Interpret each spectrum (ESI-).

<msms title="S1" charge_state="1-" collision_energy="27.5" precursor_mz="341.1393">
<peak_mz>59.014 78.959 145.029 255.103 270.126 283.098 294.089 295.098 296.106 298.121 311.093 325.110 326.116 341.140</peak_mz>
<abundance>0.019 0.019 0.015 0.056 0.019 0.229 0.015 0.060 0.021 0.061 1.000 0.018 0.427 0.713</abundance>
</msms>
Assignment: Ion C20H21O5-, likely [M-H]- of C20H22O5; structure open.
Annotated peaks: 255.103: C16H15O3-; 283.098: C17H15O4-; 295.098: C18H15O4-; 311.093: C18H15O5-; 326.116: C19H18O5-•; 341.140: precursor

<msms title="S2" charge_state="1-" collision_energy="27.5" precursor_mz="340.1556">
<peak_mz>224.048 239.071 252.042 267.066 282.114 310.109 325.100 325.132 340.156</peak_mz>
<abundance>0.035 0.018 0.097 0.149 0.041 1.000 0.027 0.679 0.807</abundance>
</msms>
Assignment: Ion C20H22NO4-, likely [M-H]- of C20H23NO4; structure open.
Annotated peaks: 267.066: C16H11O4-; 282.114: C17H16NO3-; 310.109: C18H16NO4-; 325.132: C19H19NO4-•; 340.156: precursor

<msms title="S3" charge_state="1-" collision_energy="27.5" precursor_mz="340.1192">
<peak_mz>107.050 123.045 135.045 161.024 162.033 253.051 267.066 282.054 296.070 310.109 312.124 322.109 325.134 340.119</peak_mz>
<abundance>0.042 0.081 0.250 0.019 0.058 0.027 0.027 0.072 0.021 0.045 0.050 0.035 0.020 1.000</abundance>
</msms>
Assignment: Ion C19H18NO5-, likely [M-H]- of C19H19NO5; structure open.
Annotated peaks: 107.050: C7H7O-; 123.045: C7H7O2-; 135.045: C8H7O2-; 161.024: C9H5O3-; 162.033: C9H6O3-•; 253.051: C15H9O4-; 267.066: C16H11O4-; 282.054: C16H10O5-•; 310.109: C18H16NO4-; 312.124: C18H18NO4-; 322.109: C19H16NO4-; 340.119: precursor

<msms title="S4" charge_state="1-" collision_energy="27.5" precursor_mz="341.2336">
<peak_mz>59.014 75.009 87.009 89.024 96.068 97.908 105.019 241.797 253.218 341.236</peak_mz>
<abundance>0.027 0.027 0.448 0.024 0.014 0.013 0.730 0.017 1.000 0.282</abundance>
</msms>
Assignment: Ion formula C19H33O5-; adduct and structure open. Likely class: Fatty Acyls.
Annotated peaks: 87.009: C3H3O3-; 105.019: C3H5O4-; 253.218: C16H29O2-; 341.236: precursor

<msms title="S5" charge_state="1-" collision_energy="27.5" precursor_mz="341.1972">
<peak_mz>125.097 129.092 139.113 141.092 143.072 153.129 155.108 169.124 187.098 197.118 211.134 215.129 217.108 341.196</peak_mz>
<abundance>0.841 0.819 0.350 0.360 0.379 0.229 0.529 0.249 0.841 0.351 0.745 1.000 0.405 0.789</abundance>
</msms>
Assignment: Ion formula C18H29O6-; adduct and structure open.
Annotated peaks: 125.097: C8H13O-; 129.092: C7H13O2-; 139.113: C9H15O-; 141.092: C8H13O2-; 143.072: C7H11O3-; 153.129: C10H17O-; 155.108: C9H15O2-; 169.124: C10H17O2-; 187.098: C9H15O4-; 197.118: C11H17O3-; 211.134: C12H19O3-; 215.129: C11H19O4-; 217.108: C10H17O5-; 341.196: precursor

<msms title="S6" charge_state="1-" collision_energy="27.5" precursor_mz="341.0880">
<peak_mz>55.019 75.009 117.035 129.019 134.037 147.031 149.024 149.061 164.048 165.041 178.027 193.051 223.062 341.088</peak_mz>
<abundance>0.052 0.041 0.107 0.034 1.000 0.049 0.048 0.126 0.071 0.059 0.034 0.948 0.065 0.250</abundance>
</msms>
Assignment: Ion C15H17O9-, likely [M-H]- of C15H18O9; structure open. Likely class: Cinnamic acids and derivatives.
Annotated peaks: 55.019: C3H3O-; 75.009: C2H3O3-; 117.035: C8H5O-; 134.037: C8H6O2-•; 147.031: C5H7O5-; 149.024: C8H5O3-; 149.061: C9H9O2-; 165.041: C5H9O6-; 193.051: C10H9O4-; 223.062: C11H11O5-; 341.088: precursor

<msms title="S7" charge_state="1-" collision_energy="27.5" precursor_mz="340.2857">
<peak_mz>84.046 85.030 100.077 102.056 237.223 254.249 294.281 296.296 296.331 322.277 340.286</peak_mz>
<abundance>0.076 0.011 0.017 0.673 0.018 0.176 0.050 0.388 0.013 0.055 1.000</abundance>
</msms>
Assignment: Ion formula C20H38NO3-; adduct and structure open.
Annotated peaks: 84.046: C4H6NO-; 102.056: C4H8NO2-; 254.249: C16H32NO-; 294.281: C19H36NO-; 296.296: C19H38NO-; 340.286: precursor

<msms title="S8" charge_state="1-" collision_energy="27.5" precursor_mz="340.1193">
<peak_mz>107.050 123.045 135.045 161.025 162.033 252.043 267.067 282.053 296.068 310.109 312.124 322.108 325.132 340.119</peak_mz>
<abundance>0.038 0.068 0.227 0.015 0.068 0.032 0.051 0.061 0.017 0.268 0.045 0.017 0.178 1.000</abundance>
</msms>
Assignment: Ion C19H18NO5-, likely [M-H]- of C19H19NO5; structure open.
Annotated peaks: 107.050: C7H7O-; 123.045: C7H7O2-; 135.045: C8H7O2-; 161.025: C9H5O3-; 162.033: C9H6O3-•; 252.043: C15H8O4-•; 267.067: C16H11O4-; 282.053: C16H10O5-•; 310.109: C18H16NO4-; 312.124: C18H18NO4-; 322.108: C19H16NO4-; 340.119: precursor

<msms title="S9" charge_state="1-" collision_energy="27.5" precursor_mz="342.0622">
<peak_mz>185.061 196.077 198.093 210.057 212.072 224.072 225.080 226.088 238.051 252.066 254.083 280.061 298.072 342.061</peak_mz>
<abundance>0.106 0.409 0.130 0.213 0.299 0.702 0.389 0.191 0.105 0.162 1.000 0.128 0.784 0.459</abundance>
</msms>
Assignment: Ion formula C17H12NO7-; adduct and structure open.
Annotated peaks: 185.061: C12H9O2-; 196.077: C13H10NO-; 210.057: C13H8NO2-; 212.072: C13H10NO2-; 224.072: C14H10NO2-; 225.080: C14H11NO2-•; 226.088: C14H12NO2-; 238.051: C14H8NO3-; 252.066: C15H10NO3-; 254.083: C15H12NO3-; 280.061: C16H10NO4-; 298.072: C16H12NO5-; 342.061: precursor

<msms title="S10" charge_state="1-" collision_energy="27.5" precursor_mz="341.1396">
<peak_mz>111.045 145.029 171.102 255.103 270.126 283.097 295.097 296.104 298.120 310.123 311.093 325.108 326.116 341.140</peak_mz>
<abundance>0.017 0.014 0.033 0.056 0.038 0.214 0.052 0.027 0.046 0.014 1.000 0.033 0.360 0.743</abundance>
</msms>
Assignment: Ion C20H21O5-, likely [M-H]- of C20H22O5; structure open.
Annotated peaks: 255.103: C16H15O3-; 283.097: C17H15O4-; 295.097: C18H15O4-; 311.093: C18H15O5-; 326.116: C19H18O5-•; 341.140: precursor

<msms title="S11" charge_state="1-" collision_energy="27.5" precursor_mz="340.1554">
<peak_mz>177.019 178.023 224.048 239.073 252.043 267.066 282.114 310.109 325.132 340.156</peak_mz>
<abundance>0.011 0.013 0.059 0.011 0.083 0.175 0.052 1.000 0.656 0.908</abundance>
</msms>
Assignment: Ion C20H22NO4-, likely [M-H]- of C20H23NO4; structure open.
Annotated peaks: 267.066: C16H11O4-; 282.114: C17H16NO3-; 310.109: C18H16NO4-; 325.132: C19H19NO4-•; 340.156: precursor

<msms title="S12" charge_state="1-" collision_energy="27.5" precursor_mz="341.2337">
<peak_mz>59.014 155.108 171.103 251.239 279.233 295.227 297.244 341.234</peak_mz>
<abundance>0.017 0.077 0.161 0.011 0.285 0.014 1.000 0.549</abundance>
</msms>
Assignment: Ion C19H33O5-, likely [M-H]- of C19H34O5; structure open.
Annotated peaks: 155.108: C9H15O2-; 171.103: C9H15O3-; 279.233: C18H31O2-; 297.244: C18H33O3-; 341.234: precursor
Chance of each structure for C19H34O5 [M-H]-: 2,2,14,14-tetramethyl-8-oxopentadecanedioic acid, CC(C)(CCCCCC(=O)CCCCCC(C)(C)C(=O)O)C(=O)O 0.20; 2-(hydroxymethyl)-3-tetradecylbut-2-enedioic acid, CCCCCCCCCCCCCCC(C(=O)O)=C(CO)C(=O)O 0.03; something else 0.77

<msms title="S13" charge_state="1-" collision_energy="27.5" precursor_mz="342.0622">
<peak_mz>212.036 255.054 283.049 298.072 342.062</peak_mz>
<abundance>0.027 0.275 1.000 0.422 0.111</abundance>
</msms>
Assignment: Ion formula C17H12NO7-; adduct and structure open. Likely class: Isoindoles and derivatives.
Annotated peaks: 255.054: C14H9NO4-•; 283.049: C15H9NO5-•; 298.072: C16H12NO5-; 342.062: precursor

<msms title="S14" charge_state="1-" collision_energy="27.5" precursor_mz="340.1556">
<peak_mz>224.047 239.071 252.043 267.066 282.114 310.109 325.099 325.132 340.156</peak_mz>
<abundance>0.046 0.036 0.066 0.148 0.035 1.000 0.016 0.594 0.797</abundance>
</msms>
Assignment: Ion C20H22NO4-, likely [M-H]- of C20H23NO4; structure open.
Annotated peaks: 267.066: C16H11O4-; 310.109: C18H16NO4-; 325.132: C19H19NO4-•; 340.156: precursor

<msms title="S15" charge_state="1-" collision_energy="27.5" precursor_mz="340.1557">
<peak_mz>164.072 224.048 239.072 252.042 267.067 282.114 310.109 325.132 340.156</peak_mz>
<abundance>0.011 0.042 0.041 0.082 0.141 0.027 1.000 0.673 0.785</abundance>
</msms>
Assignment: Ion C20H22NO4-, likely [M-H]- of C20H23NO4; structure open.
Annotated peaks: 239.072: C15H11O3-; 267.067: C16H11O4-; 310.109: C18H16NO4-; 325.132: C19H19NO4-•; 340.156: precursor

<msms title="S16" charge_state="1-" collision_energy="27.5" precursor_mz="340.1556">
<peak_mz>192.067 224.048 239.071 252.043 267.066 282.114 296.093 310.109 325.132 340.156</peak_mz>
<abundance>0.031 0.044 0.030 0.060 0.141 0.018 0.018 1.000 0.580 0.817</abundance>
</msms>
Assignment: Ion C20H22NO4-, likely [M-H]- of C20H23NO4; structure open.
Annotated peaks: 267.066: C16H11O4-; 310.109: C18H16NO4-; 325.132: C19H19NO4-•; 340.156: precursor

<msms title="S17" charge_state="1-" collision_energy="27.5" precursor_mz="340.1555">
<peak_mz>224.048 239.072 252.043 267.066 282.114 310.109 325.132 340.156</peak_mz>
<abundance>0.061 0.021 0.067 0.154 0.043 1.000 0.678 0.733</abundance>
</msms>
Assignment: Ion C20H22NO4-, likely [M-H]- of C20H23NO4; structure open.
Annotated peaks: 267.066: C16H11O4-; 282.114: C17H16NO3-; 310.109: C18H16NO4-; 325.132: C19H19NO4-•; 340.156: precursor

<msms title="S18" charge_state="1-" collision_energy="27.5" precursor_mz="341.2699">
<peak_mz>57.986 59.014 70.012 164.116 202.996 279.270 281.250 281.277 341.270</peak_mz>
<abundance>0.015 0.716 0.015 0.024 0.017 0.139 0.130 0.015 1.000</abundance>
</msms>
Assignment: Ion formula C20H37O4-; adduct and structure open.
Annotated peaks: 59.014: C2H3O2-; 279.270: C19H35O-; 281.250: C18H33O2-; 341.270: precursor

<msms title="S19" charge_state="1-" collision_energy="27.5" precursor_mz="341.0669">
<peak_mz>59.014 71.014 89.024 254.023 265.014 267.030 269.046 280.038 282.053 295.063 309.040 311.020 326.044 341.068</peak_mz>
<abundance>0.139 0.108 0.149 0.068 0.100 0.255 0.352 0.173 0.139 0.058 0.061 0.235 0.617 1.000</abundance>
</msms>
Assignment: Ion formula C18H13O7-; adduct and structure open.
Annotated peaks: 59.014: C2H3O2-; 71.014: C3H3O2-; 89.024: C3H5O3-; 269.046: C15H9O5-; 282.053: C16H10O5-•; 309.040: C17H9O6-; 326.044: C17H10O7-•; 341.068: precursor

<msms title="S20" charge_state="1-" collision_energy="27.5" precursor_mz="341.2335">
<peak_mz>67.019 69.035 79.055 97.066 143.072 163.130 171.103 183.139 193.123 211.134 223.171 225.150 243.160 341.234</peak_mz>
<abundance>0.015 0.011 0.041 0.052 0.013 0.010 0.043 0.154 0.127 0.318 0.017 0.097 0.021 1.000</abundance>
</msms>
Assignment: Ion C19H33O5-, likely [M-H]- of C19H34O5; structure open. Likely class: Fatty Acyls.
Annotated peaks: 67.019: C4H3O-; 79.055: C6H7-; 97.066: C6H9O-; 143.072: C7H11O3-; 171.103: C9H15O3-; 183.139: C11H19O2-; 193.123: C12H17O2-; 211.134: C12H19O3-; 223.171: C14H23O2-; 225.150: C13H21O3-; 243.160: C13H23O4-; 341.234: precursor

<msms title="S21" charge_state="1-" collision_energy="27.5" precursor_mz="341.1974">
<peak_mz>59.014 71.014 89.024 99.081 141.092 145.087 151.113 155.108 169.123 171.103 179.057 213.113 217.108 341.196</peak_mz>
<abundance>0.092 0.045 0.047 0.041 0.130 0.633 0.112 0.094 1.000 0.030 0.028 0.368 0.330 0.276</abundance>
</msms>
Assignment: Ion C18H29O6-, likely [M-H]- of C18H30O6; structure open.
Annotated peaks: 59.014: C2H3O2-; 71.014: C3H3O2-; 89.024: C3H5O3-; 99.081: C6H11O-; 141.092: C8H13O2-; 145.087: C7H13O3-; 151.113: C10H15O-; 155.108: C9H15O2-; 169.123: C10H17O2-; 213.113: C11H17O4-; 217.108: C10H17O5-; 341.196: precursor

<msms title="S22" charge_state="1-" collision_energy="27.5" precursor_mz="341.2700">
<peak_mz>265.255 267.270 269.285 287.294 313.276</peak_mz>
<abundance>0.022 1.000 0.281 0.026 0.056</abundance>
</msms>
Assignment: Ion C20H37O4-, likely [M-H]- of C20H38O4; structure open.
Annotated peaks: 267.270: C18H35O-; 269.285: C18H37O-; 313.276: C19H37O3-
Chance of each structure for C20H38O4 [M-H]-: 2-octadecoxy-2-oxoacetic acid, CCCCCCCCCCCCCCCCCCOC(=O)C(=O)O 0.49; something else 0.51

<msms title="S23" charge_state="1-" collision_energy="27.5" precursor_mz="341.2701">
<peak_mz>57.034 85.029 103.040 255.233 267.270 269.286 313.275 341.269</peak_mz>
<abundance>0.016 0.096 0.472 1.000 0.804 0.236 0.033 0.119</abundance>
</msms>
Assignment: Ion C20H37O4-, likely [M-H]- of C20H38O4; structure open. Likely class: Fatty Acyls.
Annotated peaks: 85.029: C4H5O2-; 103.040: C4H7O3-; 255.233: C16H31O2-; 267.270: C18H35O-; 269.286: C18H37O-; 341.269: precursor
Chance of each structure for C20H38O4 [M-H]-: 2-hexadecanoyloxybutanoic acid, CCCCCCCCCCCCCCCC(=O)OC(CC)C(=O)O 0.48; 4-hexadecanoyloxybutanoic acid, CCCCCCCCCCCCCCCC(=O)OCCCC(=O)O 0.07; 2-hexadecanoyloxy-2-methylpropanoic acid, CCCCCCCCCCCCCCCC(=O)OC(C)(C)C(=O)O 0.07; something else 0.38

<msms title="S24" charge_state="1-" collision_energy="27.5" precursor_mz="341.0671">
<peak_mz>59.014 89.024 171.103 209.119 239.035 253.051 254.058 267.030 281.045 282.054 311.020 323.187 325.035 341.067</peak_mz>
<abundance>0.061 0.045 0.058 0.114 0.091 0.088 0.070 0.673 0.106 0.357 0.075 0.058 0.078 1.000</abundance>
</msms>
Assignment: Ion formula C18H13O7-; adduct and structure open.
Annotated peaks: 59.014: C2H3O2-; 89.024: C3H5O3-; 253.051: C15H9O4-; 254.058: C15H10O4-•; 281.045: C16H9O5-; 282.054: C16H10O5-•; 325.035: C17H9O7-; 341.067: precursor

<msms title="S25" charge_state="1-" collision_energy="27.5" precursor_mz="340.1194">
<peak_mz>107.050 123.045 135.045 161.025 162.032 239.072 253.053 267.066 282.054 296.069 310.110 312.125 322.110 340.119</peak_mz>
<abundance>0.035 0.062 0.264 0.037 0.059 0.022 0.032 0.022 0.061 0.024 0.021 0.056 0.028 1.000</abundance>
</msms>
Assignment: Ion C19H18NO5-, likely [M-H]- of C19H19NO5; structure open.
Annotated peaks: 107.050: C7H7O-; 123.045: C7H7O2-; 135.045: C8H7O2-; 161.025: C9H5O3-; 162.032: C9H6O3-•; 239.072: C15H11O3-; 267.066: C16H11O4-; 282.054: C16H10O5-•; 312.125: C18H18NO4-; 322.110: C19H16NO4-; 340.119: precursor

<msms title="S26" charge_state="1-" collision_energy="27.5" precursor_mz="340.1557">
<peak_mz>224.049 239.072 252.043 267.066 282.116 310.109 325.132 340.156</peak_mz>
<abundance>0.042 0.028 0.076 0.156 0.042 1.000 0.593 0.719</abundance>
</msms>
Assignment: Ion C20H22NO4-, likely [M-H]- of C20H23NO4; structure open.
Annotated peaks: 267.066: C16H11O4-; 310.109: C18H16NO4-; 325.132: C19H19NO4-•; 340.156: precursor

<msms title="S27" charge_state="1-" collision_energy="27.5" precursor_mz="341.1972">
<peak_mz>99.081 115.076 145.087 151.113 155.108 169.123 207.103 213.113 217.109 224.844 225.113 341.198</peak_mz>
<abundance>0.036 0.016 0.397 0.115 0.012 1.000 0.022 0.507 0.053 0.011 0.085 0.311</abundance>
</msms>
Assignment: Ion C18H29O6-, likely [M-H]- of C18H30O6; structure open.
Annotated peaks: 145.087: C7H13O3-; 151.113: C10H15O-; 169.123: C10H17O2-; 213.113: C11H17O4-; 217.109: C10H17O5-; 225.113: C12H17O4-; 341.198: precursor

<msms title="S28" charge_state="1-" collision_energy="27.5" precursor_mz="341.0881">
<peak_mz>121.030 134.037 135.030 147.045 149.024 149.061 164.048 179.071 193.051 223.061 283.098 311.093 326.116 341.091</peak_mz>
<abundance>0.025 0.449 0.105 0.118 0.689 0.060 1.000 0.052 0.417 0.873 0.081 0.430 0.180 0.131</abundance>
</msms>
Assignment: Ion C15H17O9-, likely [M-H]- of C15H18O9; structure open. Likely class: Cinnamic acids and derivatives.
Annotated peaks: 134.037: C8H6O2-•; 135.030: C4H7O5-; 147.045: C9H7O2-; 149.024: C8H5O3-; 149.061: C9H9O2-; 164.048: C9H8O3-•; 179.071: C10H11O3-; 193.051: C10H9O4-; 223.061: C11H11O5-; 341.091: precursor

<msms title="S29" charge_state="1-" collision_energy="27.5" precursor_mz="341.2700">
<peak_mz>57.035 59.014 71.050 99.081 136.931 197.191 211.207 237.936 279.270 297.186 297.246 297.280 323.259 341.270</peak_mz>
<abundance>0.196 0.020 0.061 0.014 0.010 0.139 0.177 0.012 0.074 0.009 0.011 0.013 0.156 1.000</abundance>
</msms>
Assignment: Ion C20H37O4-, likely [M-H]- of C20H38O4; structure open.
Annotated peaks: 57.035: C3H5O-; 59.014: C2H3O2-; 71.050: C4H7O-; 99.081: C6H11O-; 197.191: C13H25O-; 211.207: C14H27O-; 279.270: C19H35O-; 297.280: C19H37O2-; 323.259: C20H35O3-; 341.270: precursor
Chance of each structure for C20H38O4 [M-H]-: CCCC(CC)CC(C)CC1(CC)CC(CC)C(CC(=O)O)OO1 0.20; something else 0.80

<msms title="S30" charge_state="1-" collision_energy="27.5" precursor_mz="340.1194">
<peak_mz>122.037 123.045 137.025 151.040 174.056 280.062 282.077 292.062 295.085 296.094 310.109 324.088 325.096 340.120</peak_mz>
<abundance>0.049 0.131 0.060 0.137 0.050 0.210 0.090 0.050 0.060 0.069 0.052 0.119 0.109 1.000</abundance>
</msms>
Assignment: Ion C19H18NO5-, likely [M-H]- of C19H19NO5; structure open.
Annotated peaks: 122.037: C7H6O2-•; 123.045: C7H7O2-; 137.025: C7H5O3-; 151.040: C8H7O3-; 174.056: C10H8NO2-; 280.062: C16H10NO4-; 282.077: C16H12NO4-; 292.062: C17H10NO4-; 295.085: C17H13NO4-•; 296.094: C17H14NO4-; 310.109: C18H16NO4-; 324.088: C18H14NO5-; 325.096: C18H15NO5-•; 340.120: precursor

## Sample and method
Species named by the depositors: Coptis chinensis
Mass spectrometer: Q Exactive
Dataset: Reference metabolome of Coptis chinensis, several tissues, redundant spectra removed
